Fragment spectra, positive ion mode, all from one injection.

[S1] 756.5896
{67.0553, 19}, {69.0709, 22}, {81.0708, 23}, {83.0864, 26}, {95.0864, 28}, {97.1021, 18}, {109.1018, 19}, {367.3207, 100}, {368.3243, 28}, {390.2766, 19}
Likely formula C43H82NO7P ([M+H]+, ion C43H83NO7P+). Class: Glycerophospholipids. RT = 808 s

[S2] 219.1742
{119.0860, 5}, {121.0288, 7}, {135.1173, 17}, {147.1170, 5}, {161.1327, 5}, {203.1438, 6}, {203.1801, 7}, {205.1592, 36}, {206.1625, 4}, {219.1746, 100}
Composition C15H23O+; not identified further. RT = 805 s

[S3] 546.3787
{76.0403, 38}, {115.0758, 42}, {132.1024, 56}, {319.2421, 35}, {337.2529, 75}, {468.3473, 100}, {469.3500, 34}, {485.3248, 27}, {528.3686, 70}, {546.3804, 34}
Fragment formulas: 528.3686 C32H50NO5+, 468.3473 C30H46NO3+, 337.2529 C24H33O+. Ion formula probably C32H52NO6+. RT = 808 s

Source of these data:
Source: Fusarium fujikuroi
Instrument: Q Exactive
Sample metadata: medium: high-nitrogen ICI medium (60 mM NH4NO3); material: culture extract; treatment: unconditioned medium control
Study: Fusarium
Keywords: Co-Culture 10% ICI 100% ICI
Accession: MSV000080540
